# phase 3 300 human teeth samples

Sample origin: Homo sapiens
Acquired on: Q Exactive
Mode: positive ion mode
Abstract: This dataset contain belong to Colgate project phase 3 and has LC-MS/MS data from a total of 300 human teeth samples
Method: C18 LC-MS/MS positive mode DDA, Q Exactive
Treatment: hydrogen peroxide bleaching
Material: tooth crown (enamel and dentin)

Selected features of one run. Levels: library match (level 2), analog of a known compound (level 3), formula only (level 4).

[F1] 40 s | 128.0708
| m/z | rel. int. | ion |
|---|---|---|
| 58.0656 | 339 | C3H8N+ loss of C3H2O2 |
| 59.0497 | 744 | C3H7O+ loss of C3H3NO |
| 59.0609 | 502 |  |
| 69.0701 | 568 | C5H9+ loss of CHNO2 |
| 70.0656 | 625 | C4H8N+ loss of C2H2O2 |
| 71.0496 | 591 | C4H7O+ loss of C2H3NO |
| 82.0140 | 409 |  |
| 82.0653 | 459 | C5H8N+ loss of CH2O2 |
| 84.0808 | 499 | C5H10N+ loss of CO2 |
| 85.0650 | 431 | C5H9O+ loss of HNCO |
| 86.0601 | 350 | C4H8NO+ loss of C2H2O |
| 99.0918 | 306 |  |
| 100.0244 | 376 |  |
| 100.0759 | 708 | C5H10NO+ loss of CO |
| 109.0651 | 370 |  |
| 110.0603 | 422 | C6H8NO+ loss of H2O |
| 111.0443 | 332 | C6H7O2+ loss of NH3 |
| 128.0709 | 999 | C6H10NO2+ (precursor) |
Interpretation: Composition C6H10NO2+; not identified further.

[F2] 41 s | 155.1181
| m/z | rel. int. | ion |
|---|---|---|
| 70.0655 | 999 | C4H8N+ loss of C4H7NO |
| 72.0812 | 173 | C4H10N+ loss of C4H5NO |
| 83.0494 | 637 | C5H7O+ loss of C3H8N2 |
| 86.0966 | 184 | C5H12N+ loss of C3H3NO |
| 87.0999 | 233 |  |
| 97.0651 | 271 | C6H9O+ loss of C2H6N2 |
| 98.0602 | 193 | C5H8NO+ loss of C3H7N |
| 99.0444 | 145 |  |
| 106.9921 | 279 |  |
| 110.0602 | 420 | C6H8NO+ loss of C2H7N |
| 112.0759 | 879 | C6H10NO+ loss of C2H5N |
| 113.0711 | 151 | C5H9N2O+ loss of C3H6 |
| 116.0708 | 243 |  |
| 125.0029 | 141 |  |
| 126.0554 | 157 |  |
| 139.0862 | 303 | C7H11N2O+ loss of CH4 |
| 140.0714 | 540 |  |
| 140.1075 | 170 |  |
Interpretation: Composition C8H15N2O+; not identified further.

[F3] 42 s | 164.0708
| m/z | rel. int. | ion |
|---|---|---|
| 68.0500 | 33 |  |
| 70.0654 | 79 |  |
| 85.0759 | 35 |  |
| 95.0607 | 35 |  |
| 96.0807 | 34 |  |
| 105.0336 | 118 | C7H5O+ loss of C2H5NO |
| 114.0551 | 54 | C5H8NO2+ loss of C4H2 |
| 118.0653 | 104 | C8H8N+ loss of CH2O2 |
| 120.0808 | 55 | C8H10N+ loss of CO2 |
| 133.0647 | 48 |  |
| 135.0917 | 36 |  |
| 136.0762 | 55 | C8H10NO+ loss of CO |
| 137.0708 | 35 |  |
| 145.0764 | 44 |  |
| 146.0604 | 999 | C9H8NO+ loss of H2O |
| 146.0969 | 58 |  |
| 147.0918 | 66 |  |
| 164.0714 | 212 | C9H10NO2+ (precursor) |
Interpretation: Composition C9H10NO2+; not identified further.

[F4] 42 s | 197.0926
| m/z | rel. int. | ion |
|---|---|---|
| 70.0655 | 556 | C4H8N+ |
| 72.0812 | 165 | C4H10N+ |
| 84.0809 | 136 | C5H10N+ |
| 110.0603 | 98 | C6H8NO+ loss of C3H5NO2 |
| 123.0917 | 105 | C7H11N2+ loss of C2H2O3 |
| 137.0713 | 110 | C7H9N2O+ loss of C2H4O2 |
| 139.0868 | 104 | C7H11N2O+ loss of C2H2O2 |
| 151.0868 | 762 | C8H11N2O+ loss of CH2O2 |
| 151.1232 | 150 |  |
| 152.0711 | 335 | C8H10NO2+ loss of CH3NO |
| 153.1026 | 99 | C8H13N2O+ loss of CO2 |
| 162.0551 | 108 | C9H8NO2+ loss of H2O + NH3 |
| 165.1022 | 144 |  |
| 167.1185 | 150 |  |
| 169.0975 | 161 | C8H13N2O2+ loss of CO |
| 179.0818 | 999 | C9H11N2O2+ loss of H2O |
| 179.1180 | 701 |  |
| 197.0928 | 638 | C9H13N2O3+ (precursor) |
Interpretation: Composition C9H13N2O3+; not identified further.

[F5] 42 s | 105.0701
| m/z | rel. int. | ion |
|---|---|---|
| 51.0236 | 6 |  |
| 53.0391 | 15 | C4H5+ loss of C4H4 |
| 77.0388 | 31 | C6H5+ loss of C2H4 |
| 79.0545 | 206 | C6H7+ loss of C2H2 |
| 95.0492 | 72 |  |
| 103.0544 | 146 |  |
| 105.0701 | 999 | C8H9+ (precursor) |
Interpretation: Composition C8H9+; not identified further.

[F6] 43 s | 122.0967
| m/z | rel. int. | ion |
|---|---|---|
| 79.0545 | 24 |  |
| 81.0450 | 24 |  |
| 96.0445 | 109 |  |
| 105.0701 | 999 | C8H9+ loss of NH3 |
| 106.0734 | 137 |  |
| 122.0967 | 42 | C8H12N+ (precursor) |
Interpretation: Composition C8H12N+; not identified further. Likely class: Benzene and substituted derivatives.

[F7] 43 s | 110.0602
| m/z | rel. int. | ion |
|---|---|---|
| 56.0500 | 177 | C3H6N+ loss of C3H2O |
| 67.0547 | 84 | C5H7+ loss of HNCO |
| 68.0499 | 73 | C4H6N+ loss of C2H2O |
| 69.0455 | 56 |  |
| 69.0702 | 125 |  |
| 70.0656 | 488 |  |
| 84.0446 | 999 | C4H6NO+ loss of C2H2 |
| 84.0810 | 412 |  |
| 101.0138 | 58 |  |
Interpretation: Composition C6H8NO+; not identified further.

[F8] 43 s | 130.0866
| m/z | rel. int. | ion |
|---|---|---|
| 55.0547 | 32 |  |
| 57.0704 | 103 | C4H9+ loss of C2H3NO2 |
| 67.0546 | 183 | C5H7+ loss of CH5NO2 |
| 70.0655 | 41 | C4H8N+ loss of C2H4O2 |
| 72.0810 | 30 |  |
| 84.0446 | 45 | C4H6NO+ loss of C2H6O |
| 84.0810 | 327 | C5H10N+ loss of CH2O2 |
| 85.0650 | 999 | C5H9O+ loss of CH3NO |
| 86.0601 | 23 |  |
| 88.9528 | 42 |  |
| 89.9400 | 32 |  |
| 112.0760 | 393 | C6H10NO+ loss of H2O |
| 112.1122 | 35 |  |
| 130.0867 | 491 | C6H12NO2+ (precursor) |
Interpretation: Ion C6H12NO2+, likely [M+H]+ of C6H11NO2; structure open.

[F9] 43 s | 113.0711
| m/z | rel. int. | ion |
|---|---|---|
| 53.0392 | 14 | C4H5+ loss of CH4N2O |
| 56.0500 | 11 | C3H6N+ loss of C2H3NO |
| 68.0499 | 10 | C4H6N+ loss of CH3NO |
| 69.0702 | 18 |  |
| 70.0655 | 210 | C4H8N+ loss of HNCO |
| 84.0445 | 73 | C4H6NO+ loss of CH3N |
| 84.0812 | 15 |  |
| 85.0763 | 11 | C4H9N2+ loss of CO |
| 86.9305 | 9 |  |
| 96.0446 | 16 | C5H6NO+ loss of NH3 |
| 96.0808 | 18 |  |
| 98.0473 | 11 |  |
| 113.0712 | 999 | C5H9N2O+ (precursor) |
Interpretation: Composition C5H9N2O+; not identified further.

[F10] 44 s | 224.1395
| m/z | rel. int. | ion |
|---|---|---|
| 70.0655 | 480 | C4H8N+ |
| 72.0811 | 129 | C4H10N+ |
| 84.0812 | 111 | C5H10N+ |
| 109.0762 | 473 | C6H9N2+ |
| 111.0919 | 999 | C6H11N2+ |
| 113.0712 | 212 | C5H9N2O+ |
| 124.0760 | 105 | C7H10NO+ |
| 126.0550 | 165 | C6H8NO2+ loss of C5H10N2 |
| 132.0659 | 93 |  |
| 139.0873 | 117 | C7H11N2O+ loss of C4H7NO |
| 153.1027 | 104 | C8H13N2O+ loss of C3H5NO |
| 165.1027 | 223 | C9H13N2O+ loss of C2H5NO |
| 179.0814 | 134 | C9H11N2O2+ loss of C2H7N |
| 179.1183 | 137 | C10H15N2O+ loss of CH3NO |
| 206.1300 | 95 | C11H16N3O+ loss of H2O |
| 207.1136 | 167 | C11H15N2O2+ loss of NH3 |
| 207.1497 | 116 |  |
| 224.1401 | 925 | C11H18N3O2+ (precursor) |
Interpretation: Composition C11H18N3O2+; not identified further.

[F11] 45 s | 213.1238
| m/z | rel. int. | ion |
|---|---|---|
| 68.0501 | 196 | C4H6N+ |
| 70.0655 | 313 | C4H8N+ |
| 72.0812 | 803 | C4H10N+ |
| 86.0602 | 323 | C4H8NO+ |
| 86.0967 | 307 | C5H12N+ |
| 100.0757 | 100 | C5H10NO+ |
| 109.0651 | 88 | C7H9O+ |
| 112.0758 | 108 | C6H10NO+ |
| 113.0711 | 133 | C5H9N2O+ |
| 114.0551 | 91 | C5H8NO2+ loss of C5H9NO |
| 115.0867 | 79 | C5H11N2O+ loss of C5H6O2 |
| 138.0555 | 79 | C7H8NO2+ loss of C3H9NO |
| 139.1236 | 274 | C8H15N2+ loss of C2H2O3 |
| 167.1182 | 721 | C9H15N2O+ loss of CH2O2 |
| 169.0977 | 79 | C8H13N2O2+ loss of C2H4O |
| 185.1292 | 118 | C9H17N2O2+ loss of CO |
| 195.1136 | 194 | C10H15N2O2+ loss of H2O |
| 213.1237 | 999 | C10H17N2O3+ (precursor) |
Interpretation: Ion C10H17N2O3+, likely [M+H]+ of C10H16N2O3; structure open. Likely class: Carboxylic acids and derivatives.

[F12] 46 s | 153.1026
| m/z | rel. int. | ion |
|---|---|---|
| 57.0703 | 13 | C4H9+ loss of C4H4N2O |
| 70.0656 | 26 | C4H8N+ loss of C4H5NO |
| 81.0700 | 12 | C6H9+ loss of C2H4N2O |
| 84.0810 | 157 | C5H10N+ loss of C3H3NO |
| 85.0843 | 12 |  |
| 86.0966 | 57 | C5H12N+ loss of C3HNO |
| 95.0491 | 11 | C6H7O+ loss of C2H6N2 |
| 96.0444 | 30 | C5H6NO+ loss of C3H7N |
| 108.0808 | 17 | C7H10N+ loss of CH3NO |
| 110.0602 | 25 | C6H8NO+ loss of C2H5N |
| 112.0762 | 18 | C6H10NO+ loss of C2H3N |
| 113.0710 | 16 | C5H9N2O+ loss of C3H4 |
| 126.0919 | 37 | C7H12NO+ loss of HCN |
| 136.0762 | 71 | C8H10NO+ loss of NH3 |
| 137.0605 | 20 |  |
| 138.0553 | 52 |  |
| 138.0792 | 18 | C7H10N2O+• |
| 153.1025 | 999 | C8H13N2O+ (precursor) |
Interpretation: Composition C8H13N2O+; not identified further.

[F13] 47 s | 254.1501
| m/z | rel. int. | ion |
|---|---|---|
| 70.0655 | 550 | C4H8N+ |
| 84.0809 | 68 | C5H10N+ |
| 98.0601 | 69 | C5H8NO+ |
| 100.0758 | 62 | C5H10NO+ |
| 112.0759 | 999 | C6H10NO+ |
| 115.0866 | 50 | C5H11N2O+ |
| 125.0713 | 94 | C6H9N2O+ |
| 126.0550 | 48 | C6H8NO2+ |
| 140.0711 | 521 | C7H10NO2+ |
| 151.0871 | 147 | C8H11N2O+ |
| 179.0819 | 109 | C9H11N2O2+ loss of C3H9NO |
| 195.1136 | 219 | C10H15N2O2+ loss of C2H5NO |
| 208.1456 | 63 | C11H18N3O+ loss of CH2O2 |
| 209.1283 | 122 | C11H17N2O2+ loss of CH3NO |
| 212.1400 | 50 | C10H18N3O2+ loss of C2H2O |
| 236.1402 | 66 | C12H18N3O2+ loss of H2O |
| 237.1224 | 50 |  |
| 254.1507 | 103 | C12H20N3O3+ (precursor) |
Interpretation: Ion C12H20N3O3+, likely [M+H]+ of C12H19N3O3; structure open. Likely class: Carboxylic acids and derivatives.
Ranked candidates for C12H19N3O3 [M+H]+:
- CC(=O)N1CCCC1C(=O)N1CCCC1C(N)=O: 49%
- CC=C(NC(=O)C1CCCN1C(C)=O)C(=O)NC: 3%
- other: 48%

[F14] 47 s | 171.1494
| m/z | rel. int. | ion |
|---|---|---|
| 55.0548 | 29 |  |
| 60.0813 | 34 |  |
| 69.0702 | 31 |  |
| 70.0655 | 999 | C4H8N+ |
| 72.0811 | 48 | C4H10N+ loss of C5H9NO |
| 84.0810 | 38 |  |
| 93.0700 | 32 |  |
| 98.0602 | 24 |  |
| 100.1123 | 65 | C6H14N+ loss of C3H5NO |
| 111.0809 | 88 | C7H11O+ loss of C2H8N2 |
| 112.0395 | 28 |  |
| 112.0759 | 61 | C6H10NO+ loss of C3H9N |
| 125.0966 | 80 | C8H13O+ loss of CH6N2 |
| 126.0914 | 86 | C7H12NO+ loss of C2H7N |
| 129.1025 | 48 | C6H13N2O+ loss of C3H6 |
| 153.1026 | 24 |  |
| 154.0865 | 98 |  |
| 171.1494 | 467 | C9H19N2O+ (precursor) |
Interpretation: Ion C9H19N2O+, likely [M+H]+ of C9H18N2O; structure open.

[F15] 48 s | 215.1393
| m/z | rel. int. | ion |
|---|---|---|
| 70.0655 | 999 | C4H8N+ |
| 72.0812 | 24 | C4H10N+ |
| 86.0602 | 25 |  |
| 86.0967 | 103 | C5H12N+ |
| 98.0600 | 26 |  |
| 104.0706 | 22 |  |
| 112.0760 | 27 |  |
| 152.0706 | 30 |  |
| 154.0866 | 21 |  |
| 169.0971 | 29 |  |
| 169.1337 | 36 | C9H17N2O+ loss of CH2O2 |
| 197.1284 | 22 |  |
| 215.1390 | 156 | C10H19N2O3+ (precursor) |
Interpretation: [M+H]+ of C10H18N2O3. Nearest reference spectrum H-Pro-Val-OH, CC(C)C(NC(=O)C1CCCN1)C(=O)O; the fit is partial, so an isomer is as likely. Belongs to Organic acids and derivatives > Carboxylic acids and derivatives.

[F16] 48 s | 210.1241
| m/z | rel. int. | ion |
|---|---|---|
| 70.0655 | 493 | C4H8N+ |
| 84.0811 | 164 | C5H10N+ |
| 97.0762 | 99 | C5H9N2+ |
| 98.0605 | 104 | C5H8NO+ |
| 105.0337 | 124 | C7H5O+ |
| 124.0759 | 101 | C7H10NO+ loss of C3H6N2O |
| 149.0602 | 270 | C9H9O2+ loss of CH7N3 |
| 150.0916 | 101 | C9H12NO+ loss of CH4N2O |
| 151.0869 | 665 | C8H11N2O+ loss of C2H5NO |
| 165.0662 | 150 | C8H9N2O2+ loss of C2H7N |
| 165.1025 | 439 | C9H13N2O+ loss of CH3NO |
| 167.1185 | 116 | C9H15N2O+ loss of HNCO |
| 179.0819 | 520 | C9H11N2O2+ loss of CH5N |
| 181.1338 | 123 |  |
| 192.1146 | 154 | C10H14N3O+ loss of H2O |
| 193.0981 | 486 | C10H13N2O2+ loss of NH3 |
| 193.1340 | 381 |  |
| 210.1251 | 999 | C10H16N3O2+ (precursor) |
Interpretation: Composition C10H16N3O2+; not identified further.

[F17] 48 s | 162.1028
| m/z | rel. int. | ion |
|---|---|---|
| 70.0370 | 13 |  |
| 70.0656 | 26 | C4H8N+ loss of C5H4N2 |
| 81.0449 | 50 | C4H5N2+ loss of C5H7N |
| 82.9042 | 14 |  |
| 84.9598 | 25 |  |
| 87.0638 | 12 |  |
| 95.0605 | 165 | C5H7N2+ loss of C4H5N |
| 105.0337 | 62 |  |
| 109.8569 | 19 |  |
| 119.9361 | 12 |  |
| 120.0813 | 24 | C8H10N+ loss of CH2N2 |
| 135.0921 | 34 | C8H11N2+ loss of HCN |
| 144.0813 | 27 |  |
| 145.0759 | 18 | C9H9N2+ loss of NH3 |
| 146.0961 | 20 |  |
| 162.1028 | 999 | C9H12N3+ (precursor) |
Interpretation: Composition C9H12N3+; not identified further.

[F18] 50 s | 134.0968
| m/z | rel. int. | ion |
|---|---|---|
| 53.9738 | 22 |  |
| 82.0656 | 25 |  |
| 94.0653 | 59 | C6H8N+ loss of C3H4 |
| 105.0702 | 999 | C8H9+ loss of CH3N |
| 105.9375 | 30 |  |
| 109.0764 | 223 |  |
Interpretation: Composition C9H12N+; not identified further. May be an in-source fragment.

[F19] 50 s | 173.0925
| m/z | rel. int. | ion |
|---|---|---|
| 70.0655 | 342 | C4H8N+ |
| 71.0688 | 24 |  |
| 72.0809 | 21 |  |
| 85.0648 | 20 |  |
| 88.0760 | 35 |  |
| 100.1120 | 20 |  |
| 113.0712 | 215 | C5H9N2O+ loss of C2H4O2 |
| 126.0916 | 32 |  |
| 128.0710 | 999 | C6H10NO2+ loss of CH3NO |
| 129.0744 | 34 |  |
| 130.0868 | 230 | C6H12NO2+ loss of HNCO |
| 141.0668 | 23 |  |
| 156.1018 | 22 |  |
| 173.0930 | 52 | C7H13N2O3+ (precursor) |
Interpretation: Ion C7H13N2O3+, likely [M+H]+ of C7H12N2O3; structure open.
Ranked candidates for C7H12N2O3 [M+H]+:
- methyl (2S)-1-carbamoylpyrrolidine-2-carboxylate, COC(=O)C1CCCN1C(N)=O: 37%
- other: 63%

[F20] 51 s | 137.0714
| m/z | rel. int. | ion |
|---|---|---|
| 67.0546 | 9 |  |
| 68.0499 | 13 | C4H6N+ loss of C3H3NO |
| 70.0656 | 6 |  |
| 80.0498 | 16 | C5H6N+ loss of C2H3NO |
| 82.0654 | 24 | C5H8N+ loss of C2HNO |
| 92.0496 | 7 |  |
| 94.0653 | 57 | C6H8N+ loss of HNCO |
| 95.0605 | 26 | C5H7N2+ loss of C2H2O |
| 96.0447 | 6 |  |
| 96.0809 | 7 |  |
| 106.0734 | 24 |  |
| 109.0763 | 265 | C6H9N2+ loss of CO |
| 110.0603 | 21 | C6H8NO+ loss of HCN |
| 110.0796 | 22 |  |
| 122.0839 | 6 |  |
| 137.0714 | 999 | C7H9N2O+ (precursor) |
Interpretation: Composition C7H9N2O+; not identified further.

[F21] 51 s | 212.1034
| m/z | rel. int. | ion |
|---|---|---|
| 70.0655 | 581 | C4H8N+ |
| 72.0811 | 120 | C4H10N+ |
| 84.0810 | 72 | C5H10N+ |
| 86.0966 | 105 | C5H12N+ |
| 100.0756 | 92 | C5H10NO+ |
| 105.0337 | 120 | C7H5O+ |
| 109.0762 | 89 | C6H9N2+ |
| 139.0870 | 297 | C7H11N2O+ loss of C2H3NO2 |
| 141.0660 | 71 | C6H9N2O2+ loss of C3H5NO |
| 141.1024 | 81 | C7H13N2O+ loss of C2HNO2 |
| 149.0599 | 256 |  |
| 166.0865 | 92 |  |
| 167.0818 | 526 | C8H11N2O2+ loss of CH3NO |
| 185.0924 | 118 | C8H13N2O3+ loss of HCN |
| 193.0978 | 152 |  |
| 195.1131 | 96 |  |
| 195.1500 | 117 |  |
| 212.1033 | 999 | C9H14N3O3+ (precursor) |
Interpretation: Ion C9H14N3O3+, likely [M+H]+ of C9H13N3O3; structure open.

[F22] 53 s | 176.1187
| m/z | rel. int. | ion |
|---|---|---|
| 72.0814 | 18 | C4H10N+ |
| 87.0998 | 24 |  |
| 88.1123 | 31 |  |
| 95.0606 | 19 | C5H7N2+ loss of C5H7N |
| 108.0444 | 36 |  |
| 109.0763 | 200 | C6H9N2+ loss of C4H5N |
| 118.0656 | 19 | C8H8N+ loss of C2H6N2 |
| 120.0809 | 53 | C8H10N+ loss of C2H4N2 |
| 128.9512 | 32 |  |
| 130.0868 | 23 |  |
| 132.0809 | 27 | C9H10N+ loss of CH4N2 |
| 134.0712 | 29 | C7H8N3+ loss of C3H6 |
| 149.0711 | 22 |  |
| 149.1078 | 36 | C9H13N2+ loss of HCN |
| 158.0602 | 20 |  |
| 158.0965 | 19 |  |
| 159.0918 | 48 | C10H11N2+ loss of NH3 |
| 176.1187 | 999 | C10H14N3+ (precursor) |
Interpretation: Composition C10H14N3+; not identified further.

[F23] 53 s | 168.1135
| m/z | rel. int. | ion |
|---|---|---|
| 70.0655 | 224 | C4H8N+ loss of C4H6N2O |
| 81.0702 | 53 | C6H9+ loss of C2H5N3O |
| 84.9599 | 128 |  |
| 85.0653 | 54 | C5H9O+ loss of C3H5N3 |
| 109.0651 | 211 | C7H9O+ loss of CH5N3 |
| 109.0763 | 999 | C6H9N2+ loss of C2H5NO |
| 111.0442 | 49 |  |
| 112.0760 | 57 | C6H10NO+ loss of C2H4N2 |
| 122.0605 | 92 | C7H8NO+ loss of CH6N2 |
| 122.0967 | 56 |  |
| 123.0810 | 72 |  |
| 124.0760 | 90 | C7H10NO+ loss of CH4N2 |
| 140.1074 | 67 |  |
| 141.1027 | 585 | C7H13N2O+ loss of HCN |
| 149.0710 | 92 |  |
| 150.0553 | 52 |  |
| 150.0913 | 75 |  |
| 168.1141 | 100 | C8H14N3O+ (precursor) |
Interpretation: Composition C8H14N3O+; not identified further.

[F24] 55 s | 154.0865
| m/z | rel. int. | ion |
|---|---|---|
| 69.0338 | 52 | C4H5O+ loss of C4H7NO |
| 70.0657 | 120 | C4H8N+ loss of C4H4O2 |
| 84.0809 | 114 | C5H10N+ loss of C3H2O2 |
| 85.0650 | 59 | C5H9O+ loss of C3H3NO |
| 86.0600 | 60 | C4H8NO+ loss of C4H4O |
| 86.0966 | 999 |  |
| 88.0759 | 52 | C4H10NO+ loss of C4H2O |
| 96.0443 | 66 | C5H6NO+ loss of C3H6O |
| 97.0648 | 68 | C6H9O+ loss of C2H3NO |
| 98.0600 | 131 | C5H8NO+ loss of C3H4O |
| 110.0603 | 56 | C6H8NO+ loss of C2H4O |
| 110.0969 | 56 | C7H12N+ loss of CO2 |
| 112.0761 | 123 | C6H10NO+ loss of C2H2O |
| 114.0552 | 66 | C5H8NO2+ loss of C3H4 |
| 114.0917 | 251 |  |
| 128.1186 | 165 |  |
| 138.0556 | 88 | C7H8NO2+ loss of CH4 |
| 138.0917 | 269 |  |
Interpretation: Composition C8H12NO2+; not identified further.

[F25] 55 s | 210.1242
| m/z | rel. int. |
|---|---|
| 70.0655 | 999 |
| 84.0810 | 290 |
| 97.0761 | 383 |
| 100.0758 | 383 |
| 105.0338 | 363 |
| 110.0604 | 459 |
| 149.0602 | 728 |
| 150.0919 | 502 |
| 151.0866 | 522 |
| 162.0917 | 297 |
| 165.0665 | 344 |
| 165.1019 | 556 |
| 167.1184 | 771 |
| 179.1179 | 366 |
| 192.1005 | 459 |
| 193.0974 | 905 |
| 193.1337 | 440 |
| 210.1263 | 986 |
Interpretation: No annotation.

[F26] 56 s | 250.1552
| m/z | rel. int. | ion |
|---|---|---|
| 70.0655 | 181 | C4H8N+ |
| 72.0812 | 179 | C4H10N+ |
| 84.0810 | 91 | C5H10N+ |
| 96.0810 | 64 | C6H10N+ |
| 98.0965 | 92 | C6H12N+ |
| 108.0447 | 94 | C6H6NO+ |
| 127.0865 | 58 | C6H11N2O+ |
| 135.0557 | 102 | C7H7N2O+ |
| 136.0398 | 64 | C7H6NO2+ |
| 139.0873 | 76 | C7H11N2O+ |
| 151.0870 | 77 | C8H11N2O+ loss of C5H9NO |
| 155.1182 | 60 | C8H15N2O+ loss of C5H5NO |
| 156.1138 | 98 | C7H14N3O+ loss of C6H6O |
| 163.0503 | 81 | C8H7N2O2+ loss of C5H13N |
| 175.0868 | 75 | C10H11N2O+ loss of C3H9NO |
| 205.0981 | 63 | C11H13N2O2+ loss of C2H7N |
| 232.1450 | 84 | C13H18N3O+ loss of H2O |
| 250.1555 | 999 | C13H20N3O2+ (precursor) |
Interpretation: Best ion formula, uncertain: C13H20N3O2+.

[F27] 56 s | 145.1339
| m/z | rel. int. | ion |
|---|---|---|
| 62.0605 | 37 |  |
| 70.0654 | 30 |  |
| 71.0859 | 68 | C5H11+ loss of C2H6N2O |
| 84.0809 | 25 |  |
| 84.9598 | 46 |  |
| 85.0648 | 44 | C5H9O+ loss of C2H8N2 |
| 86.0600 | 34 |  |
| 86.0966 | 29 |  |
| 88.1122 | 999 | C5H14N+ loss of C2H3NO |
| 98.0962 | 40 | C6H12N+ loss of CH5NO |
| 100.1122 | 75 | C6H14N+ loss of CH3NO |
| 102.0913 | 48 | C5H12NO+ loss of C2H5N |
| 106.0539 | 28 |  |
| 113.0606 | 28 |  |
| 122.0605 | 26 |  |
| 126.0910 | 35 |  |
| 127.0866 | 27 |  |
| 145.1339 | 304 | C7H17N2O+ (precursor) |
Interpretation: Ion C7H17N2O+, likely [M+H]+ of C7H16N2O; structure open. Likely class: Carboxylic acids and derivatives.

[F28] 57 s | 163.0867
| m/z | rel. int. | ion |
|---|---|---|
| 70.0655 | 296 | C4H8N+ loss of C5H3NO |
| 82.0655 | 152 | C5H8N+ loss of C4H3NO |
| 94.0287 | 201 | C5H4NO+ loss of C4H7N |
| 95.0607 | 132 | C5H7N2+ loss of C4H4O |
| 105.0450 | 334 | C6H5N2+ loss of C3H6O |
| 107.0494 | 985 | C7H7O+ loss of C2H4N2 |
| 108.0446 | 999 | C6H6NO+ loss of C3H5N |
| 120.0810 | 349 | C8H10N+ loss of HNCO |
| 122.0965 | 359 |  |
| 123.0918 | 133 |  |
| 134.0971 | 436 |  |
| 137.0713 | 241 | C7H9N2O+ loss of C2H2 |
| 137.1075 | 279 |  |
| 138.0918 | 170 |  |
| 146.0605 | 835 | C9H8NO+ loss of NH3 |
| 147.0919 | 538 |  |
| 148.0759 | 192 |  |
| 148.1123 | 278 |  |
Interpretation: Composition C9H11N2O+; not identified further.

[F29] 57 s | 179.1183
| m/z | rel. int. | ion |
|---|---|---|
| 70.0655 | 854 | C4H8N+ |
| 84.0446 | 999 | C4H6NO+ loss of C6H9N |
| 94.0289 | 79 | C5H4NO+ loss of C5H11N |
| 94.0652 | 89 | C6H8N+ loss of C4H7NO |
| 108.0444 | 170 | C6H6NO+ loss of C4H9N |
| 111.0919 | 895 | C6H11N2+ loss of C4H4O |
| 111.9687 | 72 |  |
| 112.0952 | 114 |  |
| 121.0763 | 73 | C7H9N2+ loss of C3H6O |
| 135.0918 | 67 | C8H11N2+ loss of C2H4O |
| 136.0761 | 211 | C8H10NO+ loss of C2H5N |
| 139.0865 | 166 | C7H11N2O+ loss of C3H4 |
| 140.0823 | 74 |  |
| 153.1022 | 176 | C8H13N2O+ loss of C2H2 |
| 163.0866 | 271 | C9H11N2O+ loss of CH4 |
| 163.1235 | 128 |  |
| 164.0704 | 265 |  |
| 164.1069 | 220 |  |
Interpretation: Composition C10H15N2O+; not identified further.
